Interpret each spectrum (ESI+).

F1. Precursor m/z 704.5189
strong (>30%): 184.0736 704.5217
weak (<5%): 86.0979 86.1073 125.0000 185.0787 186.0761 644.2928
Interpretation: Level 3: PC 30:1 | C38H74NO8P | [M+H]+. Retention time: 5.6 min.
Peak assignments: 184.0736 = C5H15NO4P+; 704.5217 = precursor

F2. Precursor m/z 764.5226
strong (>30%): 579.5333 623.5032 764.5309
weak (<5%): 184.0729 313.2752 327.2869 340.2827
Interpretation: phosphatidylethanolamine; PE 38:6; C43H74NO8P; [M+H]+. Retention time: 6.3 min.
Peak assignments: 579.5333 = C37H71O4+; 623.5032 = C41H67O4+; 764.5309 = precursor

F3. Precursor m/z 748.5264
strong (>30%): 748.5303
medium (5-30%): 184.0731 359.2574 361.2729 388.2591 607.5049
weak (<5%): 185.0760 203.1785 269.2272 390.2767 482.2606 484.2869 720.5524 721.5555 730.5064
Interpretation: Ion formula C43H75NO7P+; adduct and structure open. Class: Glycerophospholipids. Estimated probability 1.00. Retention time: 6.4 min.
Peak assignments: 184.0731 = C5H15NO4P+; 203.1785 = C15H23+; 359.2574 = C23H35O3+; 361.2729 = C23H37O3+; 388.2591 = C20H39NO4P+; 390.2767 = C20H41NO4P+; 748.5303 = precursor

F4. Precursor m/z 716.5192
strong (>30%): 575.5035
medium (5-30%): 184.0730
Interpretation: Ion formula C39H75NO8P+; adduct and structure open. Class: Glycerophospholipids. Estimated probability 0.99. Retention time: 6.5 min.
Peak assignments: 184.0730 = C5H15NO4P+; 575.5035 = C37H67O4+

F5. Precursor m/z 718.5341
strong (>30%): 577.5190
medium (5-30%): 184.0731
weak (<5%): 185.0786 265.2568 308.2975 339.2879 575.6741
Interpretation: Ion formula C39H77NO8P+; adduct and structure open. Class: Glycerophospholipids. Estimated probability 1.00. Retention time: 6.9 min.
Peak assignments: 184.0731 = C5H15NO4P+; 577.5190 = C37H69O4+

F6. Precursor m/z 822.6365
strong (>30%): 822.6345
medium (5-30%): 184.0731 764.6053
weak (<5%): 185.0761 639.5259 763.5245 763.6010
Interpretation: Level 3: PC O-40:5 | C48H88NO7P | [M+H]+. Retention time: 7.3 min.
Peak assignments: 184.0731 = C5H15NO4P+; 763.6010 = C46H84O6P+; 764.6053 = C46H85O6P+•; 822.6345 = precursor

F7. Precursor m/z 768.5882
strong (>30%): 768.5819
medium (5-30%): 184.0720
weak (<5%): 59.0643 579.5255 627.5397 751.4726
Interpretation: Level 3: PC O-36:4 | C44H82NO7P | [M+H]+. Retention time: 8.0 min.
Peak assignments: 184.0720 = C9H12O4+•; 627.5397 = C41H71O4+

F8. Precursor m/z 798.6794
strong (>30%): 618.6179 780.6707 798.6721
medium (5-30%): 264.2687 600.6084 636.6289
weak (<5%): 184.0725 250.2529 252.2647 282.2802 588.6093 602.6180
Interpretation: Best formula C47H91NO8 as [M+H]+; not identified further. Retention time: 8.2 min.
Peak assignments: 250.2529 = C17H32N+; 264.2687 = C18H34N+; 600.6084 = C41H78NO+; 618.6179 = C41H80NO2+; 636.6289 = C41H82NO3+; 780.6707 = C47H90NO7+

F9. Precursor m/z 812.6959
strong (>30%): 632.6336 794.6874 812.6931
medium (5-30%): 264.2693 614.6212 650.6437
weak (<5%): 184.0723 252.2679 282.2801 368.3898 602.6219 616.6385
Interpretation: Ion formula C48H94NO8+; adduct and structure open. Class: Sphingolipids. Estimated probability 1.00. Retention time: 8.4 min.
Peak assignments: 264.2693 = C18H34N+; 614.6212 = C42H80NO+; 632.6336 = C42H82NO2+; 650.6437 = C42H84NO3+; 794.6874 = C48H92NO7+; 812.6931 = precursor

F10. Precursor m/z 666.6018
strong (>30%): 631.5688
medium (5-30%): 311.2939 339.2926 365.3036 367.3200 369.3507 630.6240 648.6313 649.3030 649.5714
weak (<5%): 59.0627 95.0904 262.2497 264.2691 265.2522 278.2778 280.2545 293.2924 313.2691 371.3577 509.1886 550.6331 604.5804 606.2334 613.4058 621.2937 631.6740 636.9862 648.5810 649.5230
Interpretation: Ion formula C41H80NO5+; adduct and structure open. Class: Glycerolipids. Estimated probability 1.00. Retention time: 8.6 min.
Peak assignments: 311.2939 = C20H39O2+; 339.2926 = C24H37N+•; 365.3036 = C23H41O3+; 367.3200 = C23H43O3+; 631.5688 = C41H75O4+

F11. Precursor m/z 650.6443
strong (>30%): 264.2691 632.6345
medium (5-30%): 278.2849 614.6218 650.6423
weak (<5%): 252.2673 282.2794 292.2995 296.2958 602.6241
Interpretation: Level 3: Cer 42:1;O2 | C42H83NO3 | [M+H]+. Only the total of carbons and double bonds is known. Retention time: 8.9 min.
Peak assignments: 264.2691 = C18H34N+; 278.2849 = C19H36N+; 282.2794 = C18H36NO+; 614.6218 = C42H80NO+; 632.6345 = C42H82NO2+; 650.6423 = precursor

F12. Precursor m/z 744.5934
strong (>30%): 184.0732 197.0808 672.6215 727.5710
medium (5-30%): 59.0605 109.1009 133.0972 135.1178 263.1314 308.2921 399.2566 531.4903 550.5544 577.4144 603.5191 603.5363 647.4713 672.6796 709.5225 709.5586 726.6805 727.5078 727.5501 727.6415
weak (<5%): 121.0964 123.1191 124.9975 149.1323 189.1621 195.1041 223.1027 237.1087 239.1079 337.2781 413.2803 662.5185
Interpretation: Lipid: PC O-34:2 (C42H82NO7P, [M+H]+). Retention time: 9.0 min.
Peak assignments: 109.1009 = C8H13+; 135.1178 = C10H15+; 149.1323 = C11H17+; 184.0732 = C5H15NO4P+; 197.0808 = C10H13O4+; 550.5544 = C36H72NO2+; 603.5363 = C39H71O4+; 709.5586 = C42H78O6P+

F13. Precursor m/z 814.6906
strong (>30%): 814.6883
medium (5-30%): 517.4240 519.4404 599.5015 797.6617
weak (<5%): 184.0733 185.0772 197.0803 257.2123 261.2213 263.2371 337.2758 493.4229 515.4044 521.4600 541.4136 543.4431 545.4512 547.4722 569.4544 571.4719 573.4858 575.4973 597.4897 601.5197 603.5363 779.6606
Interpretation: Precursor ion composition C51H92NO6+; no structure assigned. Retention time: 9.6 min.
Peak assignments: 184.0733 = C9H12O4+•; 197.0803 = C10H13O4+; 257.2123 = C15H29O3+; 261.2213 = C18H29O+; 263.2371 = C18H31O+; 337.2758 = C21H37O3+; 493.4229 = C31H57O4+; 517.4240 = C33H57O4+; 519.4404 = C33H59O4+; 543.4431 = C35H59O4+; 547.4722 = C35H63O4+; 569.4544 = C37H61O4+; 571.4719 = C37H63O4+; 573.4858 = C37H65O4+; 597.4897 = C39H65O4+; 599.5015 = C39H67O4+; 601.5197 = C39H69O4+; 603.5363 = C39H71O4+; 779.6606 = C51H87O5+; 797.6617 = C51H89O6+; 814.6883 = precursor

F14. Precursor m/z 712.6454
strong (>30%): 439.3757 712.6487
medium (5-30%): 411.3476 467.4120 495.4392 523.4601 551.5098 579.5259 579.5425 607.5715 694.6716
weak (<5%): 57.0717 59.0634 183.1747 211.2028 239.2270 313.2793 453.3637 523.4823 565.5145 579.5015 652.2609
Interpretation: Ion formula C43H86NO6+; adduct and structure open. Class: Glycerolipids. Estimated probability 1.00. Retention time: 9.6 min.
Peak assignments: 411.3476 = C25H47O4+; 439.3757 = C27H51O4+; 467.4120 = C29H55O4+; 495.4392 = C31H59O4+; 579.5425 = C40H69NO+•; 607.5715 = C42H73NO+•; 712.6487 = precursor

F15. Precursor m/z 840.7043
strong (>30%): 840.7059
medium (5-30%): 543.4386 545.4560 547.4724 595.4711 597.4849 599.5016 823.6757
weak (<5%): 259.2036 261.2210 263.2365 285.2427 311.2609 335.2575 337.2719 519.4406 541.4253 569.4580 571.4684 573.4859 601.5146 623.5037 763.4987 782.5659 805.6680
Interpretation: Ion formula C53H94NO6+; adduct and structure open. Class: Glycerolipids. Estimated probability 0.95. Retention time: 9.6 min.
Peak assignments: 261.2210 = C18H29O+; 263.2365 = C18H31O+; 285.2427 = C17H33O3+; 335.2575 = C21H35O3+; 337.2719 = C21H37O3+; 519.4406 = C33H59O4+; 541.4253 = C35H57O4+; 543.4386 = C35H59O4+; 545.4560 = C35H61O4+; 547.4724 = C35H63O4+; 569.4580 = C37H61O4+; 573.4859 = C37H65O4+; 595.4711 = C39H63O4+; 597.4849 = C39H65O4+; 599.5016 = C39H67O4+; 623.5037 = C41H67O4+; 805.6680 = C53H89O5+; 840.7059 = precursor

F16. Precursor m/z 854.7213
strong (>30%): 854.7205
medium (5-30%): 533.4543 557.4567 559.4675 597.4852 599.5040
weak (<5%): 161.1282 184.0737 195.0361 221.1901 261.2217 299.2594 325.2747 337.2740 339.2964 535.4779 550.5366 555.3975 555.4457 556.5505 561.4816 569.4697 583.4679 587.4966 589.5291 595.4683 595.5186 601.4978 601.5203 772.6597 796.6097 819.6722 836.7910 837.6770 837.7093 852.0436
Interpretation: Ion formula C54H96NO6+; adduct and structure open. Class: Glycerolipids. Estimated probability 0.98. Retention time: 9.9 min.
Peak assignments: 221.1901 = C15H25O+; 261.2217 = C18H29O+; 299.2594 = C18H35O3+; 325.2747 = C20H37O3+; 337.2740 = C21H37O3+; 533.4543 = C34H61O4+; 535.4779 = C37H61NO+•; 550.5366 = C39H68N+; 555.4457 = C36H59O4+; 557.4567 = C36H61O4+; 597.4852 = C39H65O4+; 599.5040 = C39H67O4+; 601.5203 = C39H69O4+; 772.6597 = C52H86NO3+; 854.7205 = precursor

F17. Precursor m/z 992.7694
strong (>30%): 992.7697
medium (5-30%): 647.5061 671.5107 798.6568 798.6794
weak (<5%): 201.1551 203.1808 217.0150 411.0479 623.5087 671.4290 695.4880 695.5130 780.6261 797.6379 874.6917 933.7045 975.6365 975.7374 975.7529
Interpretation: Ion formula C65H102NO6+; adduct and structure open. Class: Glycerolipids. Estimated probability 1.00. Retention time: 9.9 min.
Peak assignments: 647.5061 = C43H67O4+; 671.4290 = C43H59O6+; 695.5130 = C43H69NO6+•; 780.6261 = C53H82NO3+; 797.6379 = C53H83NO4+•; 798.6794 = C54H88NO3+; 933.7045 = C62H93O6+; 992.7697 = precursor

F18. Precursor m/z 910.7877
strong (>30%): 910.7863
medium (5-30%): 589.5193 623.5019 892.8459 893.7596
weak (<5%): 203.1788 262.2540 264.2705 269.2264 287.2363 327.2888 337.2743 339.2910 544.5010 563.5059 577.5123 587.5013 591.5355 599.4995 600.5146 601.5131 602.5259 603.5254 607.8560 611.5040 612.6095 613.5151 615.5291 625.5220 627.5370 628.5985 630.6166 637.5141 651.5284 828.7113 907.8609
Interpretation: Ion formula C58H104NO6+; adduct and structure open. Class: Glycerolipids. Estimated probability 0.99. Retention time: 10.4 min.
Peak assignments: 203.1788 = C15H23+; 262.2540 = C18H32N+; 264.2705 = C18H34N+; 269.2264 = C20H29+; 287.2363 = C20H31O+; 327.2888 = C20H39O3+; 337.2743 = C21H37O3+; 563.5059 = C36H67O4+; 589.5193 = C38H69O4+; 591.5355 = C38H71O4+; 611.5040 = C40H67O4+; 612.6095 = C42H78NO+; 623.5019 = C41H67O4+; 625.5220 = C41H69O4+; 630.6166 = C42H80NO2+; 828.7113 = C52H94NO6+; 893.7596 = C58H101O6+; 910.7863 = precursor

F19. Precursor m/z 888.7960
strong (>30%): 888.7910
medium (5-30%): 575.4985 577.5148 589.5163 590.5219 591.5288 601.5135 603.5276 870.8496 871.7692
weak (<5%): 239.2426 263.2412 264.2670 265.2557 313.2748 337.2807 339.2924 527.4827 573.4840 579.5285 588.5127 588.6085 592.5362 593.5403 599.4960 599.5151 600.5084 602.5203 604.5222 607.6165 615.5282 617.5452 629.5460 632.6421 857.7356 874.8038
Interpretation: Precursor ion composition C56H106NO6+; no structure assigned. Retention time: 10.4 min.
Peak assignments: 313.2748 = C19H37O3+; 527.4827 = C36H63O2+; 588.5127 = C38H68O4+•; 588.6085 = C40H78NO+; 589.5163 = C38H69O4+; 600.5084 = C39H68O4+•; 607.6165 = C44H79+

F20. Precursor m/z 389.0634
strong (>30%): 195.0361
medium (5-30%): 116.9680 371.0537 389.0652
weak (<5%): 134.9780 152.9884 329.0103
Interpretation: Unassigned. Retention time: 11.1 min.

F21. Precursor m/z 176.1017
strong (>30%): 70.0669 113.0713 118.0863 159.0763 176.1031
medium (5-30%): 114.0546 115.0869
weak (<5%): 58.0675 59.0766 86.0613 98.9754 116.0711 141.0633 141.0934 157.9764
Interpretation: Ion C6H14N3O3+, likely [M+H]+ of C6H13N3O3; structure open. Estimated probability 0.89. Retention time: 17.9 min.
Peak assignments: 113.0713 = C5H9N2O+; 114.0546 = C5H8NO2+; 115.0869 = C5H11N2O+; 116.0711 = C5H10NO2+; 118.0863 = C5H12NO2+; 159.0763 = C6H11N2O3+; 176.1031 = precursor
Ranked candidates for C6H13N3O3 [M+H]+: Citrulline, NC(=O)NCCCC(N)C(=O)O: 0.11; (4,5-diamino-5-oxopentyl)carbamic acid, NC(=O)C(N)CCCNC(=O)O: 0.05; none of these: 0.84

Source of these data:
Source: Homo sapiens
Treatment: aromatase inhibitor therapy
Time: 3 months
Method: positive mode
Clinical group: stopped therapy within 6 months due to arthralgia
Material: serum
Data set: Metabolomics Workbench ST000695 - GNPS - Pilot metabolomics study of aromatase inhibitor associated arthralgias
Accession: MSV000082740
